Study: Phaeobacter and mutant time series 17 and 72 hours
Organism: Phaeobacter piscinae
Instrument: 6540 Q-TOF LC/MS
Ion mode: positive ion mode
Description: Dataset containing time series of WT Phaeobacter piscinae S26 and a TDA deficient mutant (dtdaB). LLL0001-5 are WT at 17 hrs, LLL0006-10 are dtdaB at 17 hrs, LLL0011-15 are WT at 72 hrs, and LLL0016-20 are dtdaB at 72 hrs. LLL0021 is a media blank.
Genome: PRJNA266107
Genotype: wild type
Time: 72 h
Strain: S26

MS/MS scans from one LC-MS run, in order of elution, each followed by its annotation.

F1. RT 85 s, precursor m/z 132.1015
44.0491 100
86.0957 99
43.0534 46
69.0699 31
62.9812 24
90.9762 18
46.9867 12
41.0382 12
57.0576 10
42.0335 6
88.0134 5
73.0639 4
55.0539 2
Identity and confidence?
[M+H]+ of C6H13NO2. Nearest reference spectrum Leucine, CC(C)CC(N)C(=O)O; the fit is partial, so an isomer is as likely. The isomer Isoleucine (CCC(C)C(N)C(=O)O) fits about as well.
Peaks:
- 86.0957: C5H12N+
- 73.0639: C4H9O+
- 69.0699: C5H9+
- 44.0491: C2H6N+
- 43.0534: C3H7+
- 41.0382: C3H5+

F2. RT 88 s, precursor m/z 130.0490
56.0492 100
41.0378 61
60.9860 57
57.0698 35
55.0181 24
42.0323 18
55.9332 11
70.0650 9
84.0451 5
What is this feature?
Ion C5H8NO3+, likely [M+H]+ of C5H7NO3; structure open.
Chance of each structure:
- 0.48 Pyroglutamic acid, O=C1CCC(C(=O)O)N1 as [M+H]+
- 0.13 glutamic acid, NC(CCC(=O)O)C(=O)O as [M+H-H2O]+
- 0.03 2-amino-3-oxopent-4-enoic acid, C=CC(=O)C(N)C(=O)O as [M+H]+
- 0.36 not listed
Peaks:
- 84.0451: C4H6NO+
- 56.0492: C3H6N+
- 55.0181: C3H3O+
- 41.0378: C3H5+

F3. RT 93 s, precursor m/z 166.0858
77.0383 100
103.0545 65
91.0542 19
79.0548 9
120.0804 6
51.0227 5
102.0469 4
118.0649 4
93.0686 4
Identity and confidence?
Level 2: Phenylalanine | C9H11NO2 | [M+H]+ | C(N)(Cc1ccccc1)C(=O)O.
Peaks:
- 120.0804: C8H10N+ phenylalanine immonium
- 118.0649: C8H8N+
- 103.0545: C8H7+
- 91.0542: C7H7+ benzyl/tropylium
- 79.0548: C6H7+ (piece *c1ccccc1)
- 77.0383: C6H5+ phenyl
- 51.0227: C4H3+

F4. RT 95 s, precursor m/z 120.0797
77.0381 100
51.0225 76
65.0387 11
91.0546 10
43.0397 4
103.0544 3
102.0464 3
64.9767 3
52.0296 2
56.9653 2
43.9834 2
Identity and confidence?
The ion is C8H10N+. Class: Benzene and substituted derivatives.
Peaks:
- 91.0546: C7H7+
- 77.0381: C6H5+
- 65.0387: C5H5+
- 51.0225: C4H3+

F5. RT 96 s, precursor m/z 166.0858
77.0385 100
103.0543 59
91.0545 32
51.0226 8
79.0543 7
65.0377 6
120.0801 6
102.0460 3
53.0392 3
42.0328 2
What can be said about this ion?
C9H11NO2, seen as [M+H]+. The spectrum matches Phenylalanine, C(=O)(O)C(N)Cc1ccccc1 (MSI level 2).
Peaks:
- 120.0801: C8H10N+ phenylalanine immonium
- 103.0543: C8H7+
- 91.0545: C7H7+ benzyl/tropylium
- 79.0543: C6H7+ (piece *c1ccccc1)
- 77.0385: C6H5+ phenyl
- 65.0377: C5H5+
- 51.0226: C4H3+
- 42.0328: C2H4N+

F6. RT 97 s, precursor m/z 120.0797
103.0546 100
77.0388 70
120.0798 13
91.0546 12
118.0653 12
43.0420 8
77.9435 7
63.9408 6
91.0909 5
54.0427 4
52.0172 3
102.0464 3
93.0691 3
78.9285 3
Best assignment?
The ion is C8H10N+.
Peaks:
- 120.0798: precursor
- 103.0546: C8H7+
- 91.0546: C7H7+
- 77.0388: C6H5+

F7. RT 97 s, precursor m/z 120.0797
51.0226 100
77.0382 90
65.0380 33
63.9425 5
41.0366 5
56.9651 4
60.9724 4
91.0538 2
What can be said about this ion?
The ion is C8H10N+. Class: Benzene and substituted derivatives.
Peaks:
- 77.0382: C6H5+
- 65.0380: C5H5+
- 51.0226: C4H3+

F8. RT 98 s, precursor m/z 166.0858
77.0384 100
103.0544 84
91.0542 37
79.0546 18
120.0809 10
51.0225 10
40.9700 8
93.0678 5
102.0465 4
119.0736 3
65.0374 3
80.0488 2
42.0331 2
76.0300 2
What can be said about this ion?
Putatively Phenylalanine (C9H11NO2, [M+H]+): C(=O)(O)C(N)Cc1ccccc1.
Peaks:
- 120.0809: C8H10N+ phenylalanine immonium
- 103.0544: C8H7+
- 91.0542: C7H7+ benzyl/tropylium
- 79.0546: C6H7+ (piece *c1ccccc1)
- 77.0384: C6H5+ phenyl
- 65.0374: C5H5+
- 51.0225: C4H3+
- 42.0331: C2H4N+

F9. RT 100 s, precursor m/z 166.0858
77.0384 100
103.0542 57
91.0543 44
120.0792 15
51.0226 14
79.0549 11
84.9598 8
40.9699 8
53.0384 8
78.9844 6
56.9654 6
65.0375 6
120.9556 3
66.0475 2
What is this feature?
Phenylalanine, C9H11NO2, [M+H]+, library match (level 2). SMILES NC(Cc1ccccc1)C(=O)O.
Peaks:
- 103.0542: C8H7+
- 91.0543: C7H7+ benzyl/tropylium
- 79.0549: C6H7+ (piece *c1ccccc1)
- 77.0384: C6H5+ phenyl
- 65.0375: C5H5+
- 51.0226: C4H3+

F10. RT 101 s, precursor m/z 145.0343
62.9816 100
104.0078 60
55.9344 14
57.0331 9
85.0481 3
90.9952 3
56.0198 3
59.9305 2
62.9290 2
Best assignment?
Not annotated.

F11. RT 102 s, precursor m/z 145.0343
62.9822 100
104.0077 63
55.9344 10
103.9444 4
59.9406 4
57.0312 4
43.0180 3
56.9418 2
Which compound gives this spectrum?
Unassigned.

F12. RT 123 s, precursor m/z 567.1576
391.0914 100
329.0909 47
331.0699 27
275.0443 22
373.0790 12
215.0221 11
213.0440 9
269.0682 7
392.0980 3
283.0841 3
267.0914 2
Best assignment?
No annotation.

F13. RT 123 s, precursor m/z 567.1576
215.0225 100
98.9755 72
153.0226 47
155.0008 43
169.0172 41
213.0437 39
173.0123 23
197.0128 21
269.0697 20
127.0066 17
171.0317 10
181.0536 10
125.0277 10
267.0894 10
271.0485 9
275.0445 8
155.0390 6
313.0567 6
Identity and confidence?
Not annotated.

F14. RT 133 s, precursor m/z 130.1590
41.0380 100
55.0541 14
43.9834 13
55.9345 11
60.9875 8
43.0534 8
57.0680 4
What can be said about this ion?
The ion is C8H20N+.
Peaks:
- 55.0541: C4H7+
- 43.0534: C3H7+
- 41.0380: C3H5+

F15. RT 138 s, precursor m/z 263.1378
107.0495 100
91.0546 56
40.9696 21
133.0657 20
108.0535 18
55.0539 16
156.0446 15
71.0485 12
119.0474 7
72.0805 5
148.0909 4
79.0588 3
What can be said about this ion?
Best ion formula, uncertain: C14H19N2O3+.
Peaks:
- 133.0657: C9H9O+
- 107.0495: C7H7O+
- 91.0546: C7H7+
- 72.0805: C4H10N+
- 71.0485: C4H7O+
- 55.0539: C4H7+

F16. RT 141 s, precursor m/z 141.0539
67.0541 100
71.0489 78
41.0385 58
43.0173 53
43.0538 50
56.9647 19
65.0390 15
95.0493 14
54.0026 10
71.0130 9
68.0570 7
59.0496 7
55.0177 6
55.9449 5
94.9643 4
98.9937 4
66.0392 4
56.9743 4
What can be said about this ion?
The ion is C7H9O3+.
Peaks:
- 95.0493: C6H7O+
- 71.0489: C4H7O+
- 71.0130: C3H3O2+
- 67.0541: C5H7+
- 65.0390: C5H5+
- 59.0496: C3H7O+
- 55.0177: C3H3O+
- 43.0538: C3H7+
- 43.0173: C2H3O+
- 41.0385: C3H5+

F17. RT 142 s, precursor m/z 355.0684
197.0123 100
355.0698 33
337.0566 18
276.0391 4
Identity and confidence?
Unassigned.

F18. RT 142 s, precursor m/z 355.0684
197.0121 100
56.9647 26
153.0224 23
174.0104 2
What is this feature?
No annotation.

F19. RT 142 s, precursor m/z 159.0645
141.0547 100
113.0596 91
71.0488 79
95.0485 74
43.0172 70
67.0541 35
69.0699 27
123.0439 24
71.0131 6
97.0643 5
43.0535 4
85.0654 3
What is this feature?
Ion C7H11O4+, likely [M+H]+ of C7H10O4; structure open.
Peaks:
- 141.0547: C7H9O3+
- 123.0439: C7H7O2+
- 113.0596: C6H9O2+
- 97.0643: C6H9O+
- 95.0485: C6H7O+
- 71.0488: C4H7O+
- 71.0131: C3H3O2+
- 69.0699: C5H9+
- 67.0541: C5H7+
- 43.0172: C2H3O+

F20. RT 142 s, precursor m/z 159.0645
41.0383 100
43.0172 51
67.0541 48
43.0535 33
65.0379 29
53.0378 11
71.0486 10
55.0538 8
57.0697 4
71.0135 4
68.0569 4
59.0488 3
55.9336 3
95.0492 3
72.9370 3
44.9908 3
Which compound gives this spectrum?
The ion is C7H11O4+.
Peaks:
- 71.0486: C4H7O+
- 67.0541: C5H7+
- 65.0379: C5H5+
- 57.0697: C4H9+
- 55.0538: C4H7+
- 53.0378: C4H5+
- 43.0535: C3H7+
- 43.0172: C2H3O+
- 41.0383: C3H5+

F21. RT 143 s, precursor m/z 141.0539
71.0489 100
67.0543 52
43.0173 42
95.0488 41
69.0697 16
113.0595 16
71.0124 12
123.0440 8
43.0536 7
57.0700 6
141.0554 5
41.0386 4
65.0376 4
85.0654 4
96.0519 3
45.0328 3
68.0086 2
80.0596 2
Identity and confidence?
The ion is C7H9O3+.
Peaks:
- 141.0554: precursor
- 123.0440: C7H7O2+
- 113.0595: C6H9O2+
- 95.0488: C6H7O+
- 71.0489: C4H7O+
- 71.0124: C3H3O2+
- 69.0697: C5H9+
- 67.0543: C5H7+
- 57.0700: C4H9+
- 43.0536: C3H7+
- 43.0173: C2H3O+
- 41.0386: C3H5+

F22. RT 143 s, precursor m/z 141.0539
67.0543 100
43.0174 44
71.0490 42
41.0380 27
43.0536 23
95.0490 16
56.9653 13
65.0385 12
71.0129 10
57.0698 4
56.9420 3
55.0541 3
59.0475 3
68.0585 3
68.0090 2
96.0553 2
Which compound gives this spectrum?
Level 3: related to the [M+H]+ ion of 4-hydroxy-3,5,6-trimethyl-2H-pyran-2-one, Cc1oc(=O)c(C)c(O)c1C, with -CH2 (-14.0157 Da). Ion C7H9O3+, neutral C7H8O3. Treat the relationship as a lead only. May be an in-source fragment of F19.
Peaks:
- 95.0490: C6H7O+
- 71.0490: C4H7O+
- 67.0543: C5H7+
- 65.0385: C5H5+
- 55.0541: C4H7+
- 43.0536: C3H7+
- 43.0174: C2H3O+
- 41.0380: C3H5+

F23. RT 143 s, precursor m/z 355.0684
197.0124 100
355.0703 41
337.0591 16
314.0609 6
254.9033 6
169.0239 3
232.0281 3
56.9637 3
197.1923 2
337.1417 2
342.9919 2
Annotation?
No confident match or formula.

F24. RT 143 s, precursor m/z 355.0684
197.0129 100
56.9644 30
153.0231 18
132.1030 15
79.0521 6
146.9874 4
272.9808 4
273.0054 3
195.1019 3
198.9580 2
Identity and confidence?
No annotation.

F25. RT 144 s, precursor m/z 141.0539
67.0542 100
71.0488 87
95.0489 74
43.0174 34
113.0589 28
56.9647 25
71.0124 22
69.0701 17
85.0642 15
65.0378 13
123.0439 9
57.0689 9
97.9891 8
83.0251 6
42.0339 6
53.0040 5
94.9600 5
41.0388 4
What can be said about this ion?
The ion is C7H9O3+.
Peaks:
- 123.0439: C7H7O2+
- 113.0589: C6H9O2+
- 95.0489: C6H7O+
- 85.0642: C5H9O+
- 71.0488: C4H7O+
- 71.0124: C3H3O2+
- 69.0701: C5H9+
- 67.0542: C5H7+
- 65.0378: C5H5+
- 57.0689: C4H9+
- 43.0174: C2H3O+
- 41.0388: C3H5+

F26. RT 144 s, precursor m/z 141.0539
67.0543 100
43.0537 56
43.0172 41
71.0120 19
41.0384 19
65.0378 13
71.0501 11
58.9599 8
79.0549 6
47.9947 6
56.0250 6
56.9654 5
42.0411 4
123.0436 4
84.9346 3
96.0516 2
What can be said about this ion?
The ion is C7H9O3+.
Peaks:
- 79.0549: C6H7+
- 71.0501: C4H7O+
- 71.0120: C3H3O2+
- 67.0543: C5H7+
- 65.0378: C5H5+
- 43.0537: C3H7+
- 43.0172: C2H3O+
- 41.0384: C3H5+

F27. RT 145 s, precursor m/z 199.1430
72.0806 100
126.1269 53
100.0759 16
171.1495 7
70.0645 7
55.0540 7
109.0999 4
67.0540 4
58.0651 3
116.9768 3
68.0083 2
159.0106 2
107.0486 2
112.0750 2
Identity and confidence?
The ion is C10H19N2O2+.
Peaks:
- 171.1495: C9H19N2O+
- 126.1269: C8H16N+
- 100.0759: C5H10NO+
- 72.0806: C4H10N+
- 70.0645: C4H8N+
- 55.0540: C4H7+

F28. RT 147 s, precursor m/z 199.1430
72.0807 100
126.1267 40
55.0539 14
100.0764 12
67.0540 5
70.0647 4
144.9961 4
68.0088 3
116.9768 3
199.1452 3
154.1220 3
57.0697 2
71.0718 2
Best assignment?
Best ion formula, uncertain: C10H19N2O2+.
Peaks:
- 199.1452: precursor
- 126.1267: C8H16N+
- 100.0764: C5H10NO+
- 72.0807: C4H10N+
- 70.0647: C4H8N+
- 67.0540: C5H7+
- 55.0539: C4H7+

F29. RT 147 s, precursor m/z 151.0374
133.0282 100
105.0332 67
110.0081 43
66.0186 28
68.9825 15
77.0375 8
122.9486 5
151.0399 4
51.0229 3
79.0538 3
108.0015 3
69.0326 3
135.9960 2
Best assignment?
The ion is C8H7O3+.
Peaks:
- 151.0399: precursor
- 133.0282: C8H5O2+
- 105.0332: C7H5O+
- 77.0375: C6H5+
